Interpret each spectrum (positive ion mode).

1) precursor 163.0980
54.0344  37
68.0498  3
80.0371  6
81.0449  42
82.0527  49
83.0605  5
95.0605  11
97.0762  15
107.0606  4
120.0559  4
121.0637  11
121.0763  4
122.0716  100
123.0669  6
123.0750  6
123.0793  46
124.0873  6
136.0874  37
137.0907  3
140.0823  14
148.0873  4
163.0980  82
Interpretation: Composition C8H11N4+; not identified further. tR 7.5 min.
Peak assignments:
  m/z 54.0344 C3H4N+ (C5H7N3 lost)
  m/z 81.0449 C4H5N2+ (C4H6N2 lost)
  m/z 83.0605 C4H7N2+ (C4H4N2 lost)
  m/z 95.0605 C5H7N2+ (C3H4N2 lost)
  m/z 97.0762 C5H9N2+ (C3H2N2 lost)
  m/z 120.0559 C6H6N3+ (C2H5N lost)
  m/z 121.0637 C6H7N3+•
  m/z 122.0716 C6H8N3+ (C2H3N lost)
  m/z 123.0669 C5H7N4+ (C3H4 lost)
  m/z 123.0793 C6H9N3+•
  m/z 124.0873 C6H10N3+ (C2HN lost)
  m/z 136.0874 C7H10N3+ (HCN lost)
  m/z 163.0980 precursor

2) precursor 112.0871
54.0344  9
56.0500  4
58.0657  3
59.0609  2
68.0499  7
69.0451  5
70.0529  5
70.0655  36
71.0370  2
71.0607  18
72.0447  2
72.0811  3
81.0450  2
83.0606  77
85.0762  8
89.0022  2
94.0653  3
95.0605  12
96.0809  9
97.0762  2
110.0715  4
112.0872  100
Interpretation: Composition C5H10N3+; not identified further. tR 7.4 min.
Peak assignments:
  m/z 54.0344 C3H4N+ (C2H6N2 lost)
  m/z 56.0500 C3H6N+ (C2H4N2 lost)
  m/z 58.0657 C3H8N+ (C2H2N2 lost)
  m/z 68.0499 C4H6N+ (CH4N2 lost)
  m/z 69.0451 C3H5N2+ (C2H5N lost)
  m/z 70.0655 C4H8N+ (CH2N2 lost)
  m/z 71.0607 C3H7N2+ (C2H3N lost)
  m/z 83.0606 C4H7N2+ (CH3N lost)
  m/z 85.0762 C4H9N2+ (HCN lost)
  m/z 95.0605 C5H7N2+ (NH3 lost)
  m/z 112.0872 precursor

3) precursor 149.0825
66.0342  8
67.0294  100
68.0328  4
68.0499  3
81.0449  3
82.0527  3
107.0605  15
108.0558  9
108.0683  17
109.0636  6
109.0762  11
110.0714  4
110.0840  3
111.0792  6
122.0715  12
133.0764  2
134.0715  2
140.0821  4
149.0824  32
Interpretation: Composition C7H9N4+; not identified further. tR 7.2 min.
Peak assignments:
  m/z 66.0342 C4H4N+ (C3H5N3 lost)
  m/z 67.0294 C3H3N2+ (C4H6N2 lost)
  m/z 107.0605 C6H7N2+ (CH2N2 lost)
  m/z 108.0558 C5H6N3+ (C2H3N lost)
  m/z 108.0683 C6H8N2+•
  m/z 109.0762 C6H9N2+ (CN2 lost)
  m/z 110.0714 C5H8N3+ (C2HN lost)
  m/z 122.0715 C6H8N3+ (HCN lost)
  m/z 149.0824 precursor

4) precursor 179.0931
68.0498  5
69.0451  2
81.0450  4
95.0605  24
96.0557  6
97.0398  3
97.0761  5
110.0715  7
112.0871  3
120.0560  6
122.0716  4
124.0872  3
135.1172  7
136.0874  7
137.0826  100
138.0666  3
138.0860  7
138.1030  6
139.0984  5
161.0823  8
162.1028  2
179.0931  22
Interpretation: Composition C8H11N4O+; not identified further. tR 7.4 min.
Peak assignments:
  m/z 68.0498 C4H6N+ (C4H5N3O lost)
  m/z 95.0605 C5H7N2+ (C3H4N2O lost)
  m/z 96.0557 C4H6N3+ (C4H5NO lost)
  m/z 97.0761 C5H9N2+ (C3H2N2O lost)
  m/z 110.0715 C5H8N3+ (C3H3NO lost)
  m/z 120.0560 C6H6N3+ (C2H5NO lost)
  m/z 136.0874 C7H10N3+ (HNCO lost)
  m/z 137.0826 C6H9N4+ (C2H2O lost)
  m/z 161.0823 C8H9N4+ (H2O lost)
  m/z 179.0931 precursor

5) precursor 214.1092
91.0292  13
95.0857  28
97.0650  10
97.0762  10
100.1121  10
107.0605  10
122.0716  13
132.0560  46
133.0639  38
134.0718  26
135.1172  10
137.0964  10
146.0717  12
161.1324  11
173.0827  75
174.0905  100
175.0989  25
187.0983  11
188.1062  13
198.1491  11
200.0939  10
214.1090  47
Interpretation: Composition C11H12N5+; not identified further. tR 7.5 min.
Peak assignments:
  m/z 91.0292 C5H3N2+ (C6H9N3 lost)
  m/z 97.0762 C5H9N2+ (C6H3N3 lost)
  m/z 107.0605 C6H7N2+ (C5H5N3 lost)
  m/z 122.0716 C6H8N3+ (C5H4N2 lost)
  m/z 132.0560 C7H6N3+ (C4H6N2 lost)
  m/z 133.0639 C7H7N3+•
  m/z 134.0718 C7H8N3+ (C4H4N2 lost)
  m/z 146.0717 C8H8N3+ (C3H4N2 lost)
  m/z 173.0827 C9H9N4+ (C2H3N lost)
  m/z 174.0905 C9H10N4+•
  m/z 175.0989 C9H11N4+ (C2HN lost)
  m/z 187.0983 C10H11N4+ (HCN lost)
  m/z 188.1062 C10H12N4+•
  m/z 200.0939 C10H10N5+ (CH2 lost)
  m/z 214.1090 precursor

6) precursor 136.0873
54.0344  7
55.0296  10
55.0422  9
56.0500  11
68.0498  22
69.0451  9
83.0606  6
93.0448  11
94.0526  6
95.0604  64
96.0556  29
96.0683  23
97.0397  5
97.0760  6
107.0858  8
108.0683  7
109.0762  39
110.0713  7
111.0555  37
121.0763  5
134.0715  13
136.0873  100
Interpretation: Composition C7H10N3+; not identified further. tR 7.1 min.
Peak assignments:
  m/z 54.0344 C3H4N+ (C4H6N2 lost)
  m/z 55.0296 C2H3N2+ (C5H7N lost)
  m/z 56.0500 C3H6N+ (C4H4N2 lost)
  m/z 68.0498 C4H6N+ (C3H4N2 lost)
  m/z 69.0451 C3H5N2+ (C4H5N lost)
  m/z 83.0606 C4H7N2+ (C3H3N lost)
  m/z 93.0448 C5H5N2+ (C2H5N lost)
  m/z 95.0604 C5H7N2+ (C2H3N lost)
  m/z 96.0556 C4H6N3+ (C3H4 lost)
  m/z 97.0760 C5H9N2+ (C2HN lost)
  m/z 108.0683 C6H8N2+•
  m/z 109.0762 C6H9N2+ (HCN lost)
  m/z 110.0713 C5H8N3+ (C2H2 lost)
  m/z 136.0873 precursor

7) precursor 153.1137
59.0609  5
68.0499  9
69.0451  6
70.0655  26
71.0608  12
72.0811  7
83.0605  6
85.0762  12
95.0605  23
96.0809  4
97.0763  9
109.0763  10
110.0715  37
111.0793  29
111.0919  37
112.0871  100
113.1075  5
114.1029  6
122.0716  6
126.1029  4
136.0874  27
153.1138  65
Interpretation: Composition C7H13N4+; not identified further. tR 7.4 min.
Peak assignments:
  m/z 59.0609 C2H7N2+ (C5H6N2 lost)
  m/z 68.0499 C4H6N+ (C3H7N3 lost)
  m/z 69.0451 C3H5N2+ (C4H8N2 lost)
  m/z 70.0655 C4H8N+ (C3H5N3 lost)
  m/z 71.0608 C3H7N2+ (C4H6N2 lost)
  m/z 72.0811 C4H10N+ (C3H3N3 lost)
  m/z 83.0605 C4H7N2+ (C3H6N2 lost)
  m/z 85.0762 C4H9N2+ (C3H4N2 lost)
  m/z 95.0605 C5H7N2+ (C2H6N2 lost)
  m/z 97.0763 C5H9N2+ (C2H4N2 lost)
  m/z 109.0763 C6H9N2+ (CH4N2 lost)
  m/z 110.0715 C5H8N3+ (C2H5N lost)
  m/z 111.0919 C6H11N2+ (CH2N2 lost)
  m/z 112.0871 C5H10N3+ (C2H3N lost)
  m/z 113.1075 C6H13N2+ (CN2 lost)
  m/z 114.1029 C5H12N3+ (C2HN lost)
  m/z 122.0716 C6H8N3+ (CH5N lost)
  m/z 126.1029 C6H12N3+ (HCN lost)
  m/z 136.0874 C7H10N3+ (NH3 lost)
  m/z 153.1138 precursor

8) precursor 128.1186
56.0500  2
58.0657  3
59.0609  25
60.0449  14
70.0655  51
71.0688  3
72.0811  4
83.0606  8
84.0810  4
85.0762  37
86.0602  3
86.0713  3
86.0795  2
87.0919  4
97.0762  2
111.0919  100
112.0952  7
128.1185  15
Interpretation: Composition C6H14N3+; not identified further. tR 7.5 min.
Candidates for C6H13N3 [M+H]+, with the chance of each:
  10% 2-(2-methyl-4,5-dihydroimidazol-1-yl)ethanamine, CC1=NCCN1CCN
  90% none of these
Peak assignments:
  m/z 59.0609 C2H7N2+ (C4H7N lost)
  m/z 70.0655 C4H8N+ (C2H6N2 lost)
  m/z 83.0606 C4H7N2+ (C2H7N lost)
  m/z 84.0810 C5H10N+ (CH4N2 lost)
  m/z 85.0762 C4H9N2+ (C2H5N lost)
  m/z 111.0919 C6H11N2+ (NH3 lost)
  m/z 128.1185 precursor

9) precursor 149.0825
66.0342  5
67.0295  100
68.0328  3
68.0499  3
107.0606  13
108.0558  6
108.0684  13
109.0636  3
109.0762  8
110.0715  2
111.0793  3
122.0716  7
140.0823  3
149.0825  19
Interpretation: Composition C7H9N4+; not identified further. tR 7.3 min.
Peak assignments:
  m/z 66.0342 C4H4N+ (C3H5N3 lost)
  m/z 67.0295 C3H3N2+ (C4H6N2 lost)
  m/z 107.0606 C6H7N2+ (CH2N2 lost)
  m/z 108.0558 C5H6N3+ (C2H3N lost)
  m/z 108.0684 C6H8N2+•
  m/z 109.0762 C6H9N2+ (CN2 lost)
  m/z 122.0716 C6H8N3+ (HCN lost)
  m/z 149.0825 precursor

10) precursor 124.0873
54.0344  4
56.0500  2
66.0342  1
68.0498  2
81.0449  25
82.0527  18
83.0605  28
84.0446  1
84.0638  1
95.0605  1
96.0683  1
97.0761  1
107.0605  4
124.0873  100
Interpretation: Composition C6H10N3+; not identified further. tR 7.7 min.
Peak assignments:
  m/z 54.0344 C3H4N+ (C3H6N2 lost)
  m/z 56.0500 C3H6N+ (C3H4N2 lost)
  m/z 68.0498 C4H6N+ (C2H4N2 lost)
  m/z 81.0449 C4H5N2+ (C2H5N lost)
  m/z 83.0605 C4H7N2+ (C2H3N lost)
  m/z 95.0605 C5H7N2+ (CH3N lost)
  m/z 97.0761 C5H9N2+ (HCN lost)
  m/z 107.0605 C6H7N2+ (NH3 lost)
  m/z 124.0873 precursor

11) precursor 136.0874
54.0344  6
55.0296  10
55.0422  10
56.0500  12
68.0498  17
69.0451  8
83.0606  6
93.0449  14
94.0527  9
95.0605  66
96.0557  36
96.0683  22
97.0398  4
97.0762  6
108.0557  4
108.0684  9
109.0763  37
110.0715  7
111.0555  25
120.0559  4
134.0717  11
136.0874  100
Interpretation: Composition C7H10N3+; not identified further. tR 7.3 min.
Peak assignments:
  m/z 54.0344 C3H4N+ (C4H6N2 lost)
  m/z 55.0296 C2H3N2+ (C5H7N lost)
  m/z 56.0500 C3H6N+ (C4H4N2 lost)
  m/z 68.0498 C4H6N+ (C3H4N2 lost)
  m/z 69.0451 C3H5N2+ (C4H5N lost)
  m/z 83.0606 C4H7N2+ (C3H3N lost)
  m/z 93.0449 C5H5N2+ (C2H5N lost)
  m/z 94.0527 C5H6N2+•
  m/z 95.0605 C5H7N2+ (C2H3N lost)
  m/z 96.0557 C4H6N3+ (C3H4 lost)
  m/z 97.0762 C5H9N2+ (C2HN lost)
  m/z 108.0557 C5H6N3+ (C2H4 lost)
  m/z 108.0684 C6H8N2+•
  m/z 109.0763 C6H9N2+ (HCN lost)
  m/z 110.0715 C5H8N3+ (C2H2 lost)
  m/z 120.0559 C6H6N3+ (CH4 lost)
  m/z 136.0874 precursor

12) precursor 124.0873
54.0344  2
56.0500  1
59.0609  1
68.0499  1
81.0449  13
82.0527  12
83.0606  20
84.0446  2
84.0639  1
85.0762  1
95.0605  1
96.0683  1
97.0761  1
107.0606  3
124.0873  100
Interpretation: Composition C6H10N3+; not identified further. tR 7.3 min.
Peak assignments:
  m/z 54.0344 C3H4N+ (C3H6N2 lost)
  m/z 56.0500 C3H6N+ (C3H4N2 lost)
  m/z 68.0499 C4H6N+ (C2H4N2 lost)
  m/z 81.0449 C4H5N2+ (C2H5N lost)
  m/z 83.0606 C4H7N2+ (C2H3N lost)
  m/z 95.0605 C5H7N2+ (CH3N lost)
  m/z 97.0761 C5H9N2+ (HCN lost)
  m/z 107.0606 C6H7N2+ (NH3 lost)
  m/z 124.0873 precursor

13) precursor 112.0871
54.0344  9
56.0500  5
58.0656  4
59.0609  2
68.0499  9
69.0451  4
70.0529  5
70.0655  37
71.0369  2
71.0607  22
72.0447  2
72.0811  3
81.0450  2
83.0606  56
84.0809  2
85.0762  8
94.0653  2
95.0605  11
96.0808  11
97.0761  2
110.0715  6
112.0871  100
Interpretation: Composition C5H10N3+; not identified further. tR 7.6 min.
Peak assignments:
  m/z 54.0344 C3H4N+ (C2H6N2 lost)
  m/z 56.0500 C3H6N+ (C2H4N2 lost)
  m/z 58.0656 C3H8N+ (C2H2N2 lost)
  m/z 68.0499 C4H6N+ (CH4N2 lost)
  m/z 69.0451 C3H5N2+ (C2H5N lost)
  m/z 70.0655 C4H8N+ (CH2N2 lost)
  m/z 71.0607 C3H7N2+ (C2H3N lost)
  m/z 72.0811 C4H10N+ (CN2 lost)
  m/z 83.0606 C4H7N2+ (CH3N lost)
  m/z 85.0762 C4H9N2+ (HCN lost)
  m/z 95.0605 C5H7N2+ (NH3 lost)
  m/z 112.0871 precursor

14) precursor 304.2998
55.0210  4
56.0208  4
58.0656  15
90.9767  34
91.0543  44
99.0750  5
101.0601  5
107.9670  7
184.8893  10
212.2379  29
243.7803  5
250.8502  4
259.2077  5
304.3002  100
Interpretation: Benzododecinium, CCCCCCCCCCCC[N+](C)(C)Cc1ccccc1 or a close isomer (C21H38N, [M]+). tR 7.2 min.
Candidates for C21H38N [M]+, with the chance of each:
  39% Benzododecinium, CCCCCCCCCCCC[N+](C)(C)Cc1ccccc1
  61% none of these
Peak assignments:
  m/z 58.0656 C3H8N+
  m/z 91.0543 C7H7+
  m/z 212.2379 C14H30N+ (C7H8 lost)
  m/z 304.3002 precursor

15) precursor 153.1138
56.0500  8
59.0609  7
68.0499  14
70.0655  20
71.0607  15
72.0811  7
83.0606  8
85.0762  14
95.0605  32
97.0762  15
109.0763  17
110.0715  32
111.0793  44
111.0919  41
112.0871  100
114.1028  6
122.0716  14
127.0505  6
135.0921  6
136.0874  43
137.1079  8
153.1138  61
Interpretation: Composition C7H13N4+; not identified further. tR 7.7 min.
Peak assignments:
  m/z 56.0500 C3H6N+ (C4H7N3 lost)
  m/z 59.0609 C2H7N2+ (C5H6N2 lost)
  m/z 68.0499 C4H6N+ (C3H7N3 lost)
  m/z 70.0655 C4H8N+ (C3H5N3 lost)
  m/z 71.0607 C3H7N2+ (C4H6N2 lost)
  m/z 72.0811 C4H10N+ (C3H3N3 lost)
  m/z 83.0606 C4H7N2+ (C3H6N2 lost)
  m/z 85.0762 C4H9N2+ (C3H4N2 lost)
  m/z 95.0605 C5H7N2+ (C2H6N2 lost)
  m/z 97.0762 C5H9N2+ (C2H4N2 lost)
  m/z 109.0763 C6H9N2+ (CH4N2 lost)
  m/z 110.0715 C5H8N3+ (C2H5N lost)
  m/z 111.0919 C6H11N2+ (CH2N2 lost)
  m/z 112.0871 C5H10N3+ (C2H3N lost)
  m/z 114.1028 C5H12N3+ (C2HN lost)
  m/z 122.0716 C6H8N3+ (CH5N lost)
  m/z 136.0874 C7H10N3+ (NH3 lost)
  m/z 153.1138 precursor

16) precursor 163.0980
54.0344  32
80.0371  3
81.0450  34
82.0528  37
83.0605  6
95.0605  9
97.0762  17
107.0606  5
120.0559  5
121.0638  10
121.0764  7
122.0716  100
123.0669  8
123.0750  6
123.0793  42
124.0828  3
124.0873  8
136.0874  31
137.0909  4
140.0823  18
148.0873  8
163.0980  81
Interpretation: Composition C8H11N4+; not identified further. tR 7.3 min.
Peak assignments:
  m/z 54.0344 C3H4N+ (C5H7N3 lost)
  m/z 81.0450 C4H5N2+ (C4H6N2 lost)
  m/z 83.0605 C4H7N2+ (C4H4N2 lost)
  m/z 95.0605 C5H7N2+ (C3H4N2 lost)
  m/z 97.0762 C5H9N2+ (C3H2N2 lost)
  m/z 107.0606 C6H7N2+ (C2H4N2 lost)
  m/z 120.0559 C6H6N3+ (C2H5N lost)
  m/z 121.0764 C7H9N2+ (CH2N2 lost)
  m/z 122.0716 C6H8N3+ (C2H3N lost)
  m/z 123.0669 C5H7N4+ (C3H4 lost)
  m/z 123.0793 C6H9N3+•
  m/z 124.0873 C6H10N3+ (C2HN lost)
  m/z 136.0874 C7H10N3+ (HCN lost)
  m/z 163.0980 precursor

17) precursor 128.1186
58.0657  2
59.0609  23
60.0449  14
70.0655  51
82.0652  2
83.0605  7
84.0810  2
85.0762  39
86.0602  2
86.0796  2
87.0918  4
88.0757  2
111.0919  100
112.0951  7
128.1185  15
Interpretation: Composition C6H14N3+; not identified further. tR 7.1 min.
Candidates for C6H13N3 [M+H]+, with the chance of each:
  10% 2-(2-methyl-4,5-dihydroimidazol-1-yl)ethanamine, CC1=NCCN1CCN
  90% none of these
Peak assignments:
  m/z 59.0609 C2H7N2+ (C4H7N lost)
  m/z 70.0655 C4H8N+ (C2H6N2 lost)
  m/z 83.0605 C4H7N2+ (C2H7N lost)
  m/z 85.0762 C4H9N2+ (C2H5N lost)
  m/z 111.0919 C6H11N2+ (NH3 lost)
  m/z 128.1185 precursor

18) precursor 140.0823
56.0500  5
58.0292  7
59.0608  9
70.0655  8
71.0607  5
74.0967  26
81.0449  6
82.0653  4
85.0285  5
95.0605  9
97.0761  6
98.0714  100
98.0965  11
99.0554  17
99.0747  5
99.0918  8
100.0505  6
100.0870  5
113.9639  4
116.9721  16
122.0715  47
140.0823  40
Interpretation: Likely formula C6H9N3O ([M+H]+, ion C6H10N3O+). tR 7.1 min.
Peak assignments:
  m/z 56.0500 C3H6N+ (C3H4N2O lost)
  m/z 58.0292 C2H4NO+ (C4H6N2 lost)
  m/z 59.0608 C2H7N2+ (C4H3NO lost)
  m/z 70.0655 C4H8N+ (C2H2N2O lost)
  m/z 71.0607 C3H7N2+ (C3H3NO lost)
  m/z 81.0449 C4H5N2+ (C2H5NO lost)
  m/z 82.0653 C5H8N+ (CH2N2O lost)
  m/z 95.0605 C5H7N2+ (CH3NO lost)
  m/z 97.0761 C5H9N2+ (HNCO lost)
  m/z 98.0714 C4H8N3+ (C2H2O lost)
  m/z 99.0554 C4H7N2O+ (C2H3N lost)
  m/z 100.0505 C3H6N3O+ (C3H4 lost)
  m/z 122.0715 C6H8N3+ (H2O lost)
  m/z 140.0823 precursor

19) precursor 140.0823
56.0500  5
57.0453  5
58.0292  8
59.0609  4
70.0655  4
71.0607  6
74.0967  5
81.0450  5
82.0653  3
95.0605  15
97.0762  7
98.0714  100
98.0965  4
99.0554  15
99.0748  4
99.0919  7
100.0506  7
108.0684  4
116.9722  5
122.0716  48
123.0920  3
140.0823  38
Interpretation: Likely formula C6H9N3O ([M+H]+, ion C6H10N3O+). tR 7.4 min.
Peak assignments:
  m/z 56.0500 C3H6N+ (C3H4N2O lost)
  m/z 57.0453 C2H5N2+ (C4H5NO lost)
  m/z 58.0292 C2H4NO+ (C4H6N2 lost)
  m/z 59.0609 C2H7N2+ (C4H3NO lost)
  m/z 70.0655 C4H8N+ (C2H2N2O lost)
  m/z 71.0607 C3H7N2+ (C3H3NO lost)
  m/z 81.0450 C4H5N2+ (C2H5NO lost)
  m/z 95.0605 C5H7N2+ (CH3NO lost)
  m/z 97.0762 C5H9N2+ (HNCO lost)
  m/z 98.0714 C4H8N3+ (C2H2O lost)
  m/z 99.0554 C4H7N2O+ (C2H3N lost)
  m/z 100.0506 C3H6N3O+ (C3H4 lost)
  m/z 122.0716 C6H8N3+ (H2O lost)
  m/z 140.0823 precursor

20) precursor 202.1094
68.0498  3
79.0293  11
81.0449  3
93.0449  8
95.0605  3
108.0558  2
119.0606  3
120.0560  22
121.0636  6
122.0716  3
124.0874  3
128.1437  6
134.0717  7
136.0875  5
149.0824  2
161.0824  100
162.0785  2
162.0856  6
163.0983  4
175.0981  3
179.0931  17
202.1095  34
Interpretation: Composition C10H12N5+; not identified further. tR 7.5 min.
Peak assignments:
  m/z 79.0293 C4H3N2+ (C6H9N3 lost)
  m/z 93.0449 C5H5N2+ (C5H7N3 lost)
  m/z 120.0560 C6H6N3+ (C4H6N2 lost)
  m/z 134.0717 C7H8N3+ (C3H4N2 lost)
  m/z 136.0875 C7H10N3+ (C3H2N2 lost)
  m/z 161.0824 C8H9N4+ (C2H3N lost)
  m/z 202.1095 precursor

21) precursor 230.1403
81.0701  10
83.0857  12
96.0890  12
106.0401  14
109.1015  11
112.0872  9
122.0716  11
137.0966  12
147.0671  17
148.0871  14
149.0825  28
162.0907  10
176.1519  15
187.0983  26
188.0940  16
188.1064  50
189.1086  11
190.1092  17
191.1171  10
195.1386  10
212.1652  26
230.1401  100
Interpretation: Composition C12H16N5+; not identified further. This ion alone may not settle the call. tR 7.4 min.
Peak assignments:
  m/z 81.0701 C6H9+ (C6H7N5 lost)
  m/z 83.0857 C6H11+ (C6H5N5 lost)
  m/z 106.0401 C5H4N3+ (C7H12N2 lost)
  m/z 109.1015 C8H13+ (C4H3N5 lost)
  m/z 112.0872 C5H10N3+ (C7H6N2 lost)
  m/z 122.0716 C6H8N3+ (C6H8N2 lost)
  m/z 147.0671 C7H7N4+ (C5H9N lost)
  m/z 148.0871 C8H10N3+ (C4H6N2 lost)
  m/z 149.0825 C7H9N4+ (C5H7N lost)
  m/z 162.0907 C8H10N4+•
  m/z 187.0983 C10H11N4+ (C2H5N lost)
  m/z 188.0940 C9H10N5+ (C3H6 lost)
  m/z 188.1064 C10H12N4+•
  m/z 190.1092 C9H12N5+ (C3H4 lost)
  m/z 191.1171 C9H13N5+•
  m/z 230.1401 precursor

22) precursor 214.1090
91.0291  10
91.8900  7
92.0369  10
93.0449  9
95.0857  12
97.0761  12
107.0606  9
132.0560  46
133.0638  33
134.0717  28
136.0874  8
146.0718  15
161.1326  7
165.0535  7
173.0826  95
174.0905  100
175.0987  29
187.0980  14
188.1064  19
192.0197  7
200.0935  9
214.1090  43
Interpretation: Composition C11H12N5+; not identified further. tR 7.6 min.
Peak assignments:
  m/z 91.0291 C5H3N2+ (C6H9N3 lost)
  m/z 92.0369 C5H4N2+•
  m/z 93.0449 C5H5N2+ (C6H7N3 lost)
  m/z 97.0761 C5H9N2+ (C6H3N3 lost)
  m/z 107.0606 C6H7N2+ (C5H5N3 lost)
  m/z 132.0560 C7H6N3+ (C4H6N2 lost)
  m/z 133.0638 C7H7N3+•
  m/z 134.0717 C7H8N3+ (C4H4N2 lost)
  m/z 136.0874 C7H10N3+ (C4H2N2 lost)
  m/z 146.0718 C8H8N3+ (C3H4N2 lost)
  m/z 173.0826 C9H9N4+ (C2H3N lost)
  m/z 174.0905 C9H10N4+•
  m/z 175.0987 C9H11N4+ (C2HN lost)
  m/z 187.0980 C10H11N4+ (HCN lost)
  m/z 188.1064 C10H12N4+•
  m/z 200.0935 C10H10N5+ (CH2 lost)
  m/z 214.1090 precursor

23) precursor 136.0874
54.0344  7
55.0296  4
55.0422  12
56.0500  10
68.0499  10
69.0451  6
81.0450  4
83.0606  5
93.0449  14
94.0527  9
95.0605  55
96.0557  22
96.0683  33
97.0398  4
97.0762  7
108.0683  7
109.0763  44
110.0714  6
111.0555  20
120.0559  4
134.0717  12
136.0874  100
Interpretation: Composition C7H10N3+; not identified further. tR 7.6 min.
Peak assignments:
  m/z 54.0344 C3H4N+ (C4H6N2 lost)
  m/z 55.0296 C2H3N2+ (C5H7N lost)
  m/z 56.0500 C3H6N+ (C4H4N2 lost)
  m/z 68.0499 C4H6N+ (C3H4N2 lost)
  m/z 69.0451 C3H5N2+ (C4H5N lost)
  m/z 81.0450 C4H5N2+ (C3H5N lost)
  m/z 83.0606 C4H7N2+ (C3H3N lost)
  m/z 93.0449 C5H5N2+ (C2H5N lost)
  m/z 94.0527 C5H6N2+•
  m/z 95.0605 C5H7N2+ (C2H3N lost)
  m/z 96.0557 C4H6N3+ (C3H4 lost)
  m/z 97.0762 C5H9N2+ (C2HN lost)
  m/z 108.0683 C6H8N2+•
  m/z 109.0763 C6H9N2+ (HCN lost)
  m/z 110.0714 C5H8N3+ (C2H2 lost)
  m/z 120.0559 C6H6N3+ (CH4 lost)
  m/z 136.0874 precursor

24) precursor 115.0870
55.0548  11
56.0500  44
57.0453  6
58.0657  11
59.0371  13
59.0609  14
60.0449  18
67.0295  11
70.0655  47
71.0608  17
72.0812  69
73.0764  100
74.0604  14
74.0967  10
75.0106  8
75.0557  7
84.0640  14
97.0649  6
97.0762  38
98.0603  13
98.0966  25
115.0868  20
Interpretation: Likely formula C5H10N2O ([M+H]+, ion C5H11N2O+). tR 7.4 min.
Peak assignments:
  m/z 55.0548 C4H7+ (CH4N2O lost)
  m/z 56.0500 C3H6N+ (C2H5NO lost)
  m/z 57.0453 C2H5N2+ (C3H6O lost)
  m/z 58.0657 C3H8N+ (C2H3NO lost)
  m/z 59.0609 C2H7N2+ (C3H4O lost)
  m/z 60.0449 C2H6NO+ (C3H5N lost)
  m/z 67.0295 C3H3N2+ (C2H8O lost)
  m/z 70.0655 C4H8N+ (CH3NO lost)
  m/z 71.0608 C3H7N2+ (C2H4O lost)
  m/z 72.0812 C4H10N+ (HNCO lost)
  m/z 73.0764 C3H9N2+ (C2H2O lost)
  m/z 74.0604 C3H8NO+ (C2H3N lost)
  m/z 75.0557 C2H7N2O+ (C3H4 lost)
  m/z 97.0762 C5H9N2+ (H2O lost)
  m/z 98.0603 C5H8NO+ (NH3 lost)
  m/z 115.0868 precursor

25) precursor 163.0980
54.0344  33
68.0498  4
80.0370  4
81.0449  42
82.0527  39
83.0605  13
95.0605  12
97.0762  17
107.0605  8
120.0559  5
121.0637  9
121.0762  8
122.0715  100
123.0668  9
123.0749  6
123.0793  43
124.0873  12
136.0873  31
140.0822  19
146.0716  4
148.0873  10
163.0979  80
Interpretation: Composition C8H11N4+; not identified further. tR 7.1 min.
Peak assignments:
  m/z 54.0344 C3H4N+ (C5H7N3 lost)
  m/z 81.0449 C4H5N2+ (C4H6N2 lost)
  m/z 83.0605 C4H7N2+ (C4H4N2 lost)
  m/z 95.0605 C5H7N2+ (C3H4N2 lost)
  m/z 97.0762 C5H9N2+ (C3H2N2 lost)
  m/z 107.0605 C6H7N2+ (C2H4N2 lost)
  m/z 120.0559 C6H6N3+ (C2H5N lost)
  m/z 121.0762 C7H9N2+ (CH2N2 lost)
  m/z 122.0715 C6H8N3+ (C2H3N lost)
  m/z 123.0668 C5H7N4+ (C3H4 lost)
  m/z 123.0793 C6H9N3+•
  m/z 124.0873 C6H10N3+ (C2HN lost)
  m/z 136.0873 C7H10N3+ (HCN lost)
  m/z 146.0716 C8H8N3+ (NH3 lost)
  m/z 163.0979 precursor

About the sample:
Organism or sample type: Homo sapiens
MS platform: Q Exactive
Preparation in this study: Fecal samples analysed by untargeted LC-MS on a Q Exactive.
Clinical group: inflammatory bowel disease
Material: feces
Dataset: IBD Stool Samples Metabolomics
Tags: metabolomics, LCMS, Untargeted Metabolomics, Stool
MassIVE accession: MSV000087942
